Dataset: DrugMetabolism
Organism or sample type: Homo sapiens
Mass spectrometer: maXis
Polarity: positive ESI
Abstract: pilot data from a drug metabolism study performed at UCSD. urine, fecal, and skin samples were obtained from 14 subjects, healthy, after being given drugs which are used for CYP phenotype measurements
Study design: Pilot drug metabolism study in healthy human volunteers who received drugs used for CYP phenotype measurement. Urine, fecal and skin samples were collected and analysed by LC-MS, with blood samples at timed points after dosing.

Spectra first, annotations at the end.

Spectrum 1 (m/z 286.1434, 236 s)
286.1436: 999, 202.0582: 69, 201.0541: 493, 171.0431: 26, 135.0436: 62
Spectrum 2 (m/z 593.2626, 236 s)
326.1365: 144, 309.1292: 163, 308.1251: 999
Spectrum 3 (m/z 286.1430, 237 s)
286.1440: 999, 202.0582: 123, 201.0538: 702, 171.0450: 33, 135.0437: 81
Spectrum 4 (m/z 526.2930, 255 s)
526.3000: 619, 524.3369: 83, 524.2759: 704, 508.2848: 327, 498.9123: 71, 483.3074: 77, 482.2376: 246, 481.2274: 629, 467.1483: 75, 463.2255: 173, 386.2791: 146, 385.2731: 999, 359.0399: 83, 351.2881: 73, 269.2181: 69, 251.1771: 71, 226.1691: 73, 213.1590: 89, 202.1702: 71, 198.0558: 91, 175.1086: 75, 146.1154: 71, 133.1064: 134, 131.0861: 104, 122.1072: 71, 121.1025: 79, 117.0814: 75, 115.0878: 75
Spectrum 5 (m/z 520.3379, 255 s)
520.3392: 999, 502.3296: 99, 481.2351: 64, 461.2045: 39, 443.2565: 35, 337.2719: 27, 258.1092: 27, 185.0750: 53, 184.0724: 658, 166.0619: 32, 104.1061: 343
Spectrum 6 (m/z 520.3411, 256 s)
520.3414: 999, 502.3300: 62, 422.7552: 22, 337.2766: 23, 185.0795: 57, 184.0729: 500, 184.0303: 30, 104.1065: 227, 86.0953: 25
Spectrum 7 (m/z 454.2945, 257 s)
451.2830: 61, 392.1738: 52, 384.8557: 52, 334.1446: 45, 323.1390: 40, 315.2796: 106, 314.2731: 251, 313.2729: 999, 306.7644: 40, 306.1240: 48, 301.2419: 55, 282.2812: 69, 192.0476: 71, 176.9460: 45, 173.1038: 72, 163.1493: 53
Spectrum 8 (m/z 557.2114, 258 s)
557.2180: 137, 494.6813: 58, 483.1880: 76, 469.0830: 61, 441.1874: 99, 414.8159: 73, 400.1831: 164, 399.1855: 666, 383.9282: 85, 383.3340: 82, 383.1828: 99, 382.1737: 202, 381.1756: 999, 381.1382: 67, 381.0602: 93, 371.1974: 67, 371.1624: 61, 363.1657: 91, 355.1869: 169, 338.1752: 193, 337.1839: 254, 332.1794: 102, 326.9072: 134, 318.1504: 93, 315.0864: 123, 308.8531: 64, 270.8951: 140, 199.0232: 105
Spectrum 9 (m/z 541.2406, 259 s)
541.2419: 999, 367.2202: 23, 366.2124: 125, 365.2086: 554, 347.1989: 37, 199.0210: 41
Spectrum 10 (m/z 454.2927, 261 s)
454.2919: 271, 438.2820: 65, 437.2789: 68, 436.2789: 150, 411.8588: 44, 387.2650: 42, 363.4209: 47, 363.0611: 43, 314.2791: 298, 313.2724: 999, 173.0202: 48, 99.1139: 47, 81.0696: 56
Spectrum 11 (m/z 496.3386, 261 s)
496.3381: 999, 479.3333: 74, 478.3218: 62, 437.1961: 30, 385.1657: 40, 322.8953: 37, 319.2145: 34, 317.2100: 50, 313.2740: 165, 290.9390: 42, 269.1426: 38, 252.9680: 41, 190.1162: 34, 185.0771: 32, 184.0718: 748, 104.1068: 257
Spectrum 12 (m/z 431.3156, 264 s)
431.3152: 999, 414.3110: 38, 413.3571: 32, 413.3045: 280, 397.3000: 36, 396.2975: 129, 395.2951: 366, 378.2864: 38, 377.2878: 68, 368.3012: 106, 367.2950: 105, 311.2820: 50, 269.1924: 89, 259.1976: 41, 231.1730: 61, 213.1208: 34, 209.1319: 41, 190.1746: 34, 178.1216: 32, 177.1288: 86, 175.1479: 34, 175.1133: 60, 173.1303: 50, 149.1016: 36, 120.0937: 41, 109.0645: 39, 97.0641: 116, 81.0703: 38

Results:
1 (286.1434): [M+H]+ of Piperine (C17H19NO3); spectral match. C1CCCCN1C(=O)C=CC=Cc1ccc2c(c1)OCO2.
Peaks: 286.1436 C17H20NO3+ (precursor) | 201.0541 C12H9O3+ (loss of C5H11N) | 171.0431 C11H7O2+ | 135.0436 C8H7O2+
2 (593.2626): The ion is C34H38N2NaO6+.
Peaks: 326.1365 C17H21NNaO4+ | 308.1251 C17H19NNaO3+
3 (286.1430): C17H19NO3, seen as [M+H]+. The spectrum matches Piperine, O=C(C=CC=Cc1ccc2c(c1)OCO2)N1CCCCC1 (MSI level 2).
Peaks: 286.1440 C17H20NO3+ (precursor) | 201.0538 C12H9O3+ (loss of C5H11N) | 135.0437 C8H7O2+
4 (526.2930): Lipid: LPE 22:6 (C27H44NO7P, [M+H]+).
Peaks: 463.2255 C25H36O6P+ (loss of C2H9NO) | 385.2731 C25H37O3+ | 351.2881 C22H39O3+ | 251.1771 C12H28O3P+ | 131.0861 C10H11+
5 (520.3379): Fragments are those of a lysophosphatidylcholine. Mass fits LPC 18:2, C26H50NO7P, as [M+H]+.
Peaks: 520.3392 C26H51NO7P+ (precursor) | 502.3296 C26H49NO6P+ (loss of H2O) | 443.2565 C23H40O6P+ (loss of C3H11NO) | 337.2719 C21H37O3+ | 258.1092 C8H21NO6P+ | 184.0724 C5H15NO4P+ | 166.0619 C5H13NO3P+ | 104.1061 C5H14NO+
6 (520.3411): Fragments are those of a lysophosphatidylcholine. Mass fits LPC 18:2, C26H50NO7P, as [M+H]+.
Peaks: 520.3414 C26H51NO7P+ (precursor) | 502.3300 C26H49NO6P+ (loss of H2O) | 185.0795 C9H13O4+ | 184.0729 C5H15NO4P+ | 104.1065 C5H14NO+ | 86.0953 C5H12N+
7 (454.2945): LPE 16:0, C21H44NO7P, [M+H]+; lysophosphatidylethanolamine by its class-specific fragments. The spectrum gives chain length, not branching or attachment site.
Peaks: 313.2729 C19H37O3+
8 (557.2114): No confident match or formula.
9 (541.2406): Likely formula C28H38O9 ([M+Na]+, ion C28H38NaO9+).
Peaks: 541.2419 C28H38NaO9+ (precursor) | 365.2086 C22H30NaO3+ | 199.0210 C6H8NaO6+
10 (454.2927): Lipid: LPE 16:0 (C21H44NO7P, [M+H]+).
Peaks: 454.2919 C21H45NO7P+ (precursor) | 313.2724 C19H37O3+ | 173.0202 C3H10O6P+ | 81.0696 C6H9+
11 (496.3386): lysophosphatidylcholine; LPC 16:0; C24H50NO7P; [M+H]+.
Peaks: 496.3381 C24H51NO7P+ (precursor) | 313.2740 C19H37O3+ | 184.0718 C9H12O4+• | 104.1068 C5H14NO+
12 (431.3156): The ion is C27H43O4+.
Peaks: 431.3152 C27H43O4+ (precursor) | 414.3110 C27H42O3+• | 413.3045 C27H41O3+ (loss of H2O) | 395.2951 C27H39O2+ (loss of 2 H2O) | 231.1730 C16H23O+ | 209.1319 C16H17+ | 175.1479 C13H19+ | 120.0937 C9H12+• | 109.0645 C7H9O+ | 97.0641 C6H9O+ | 81.0703 C6H9+
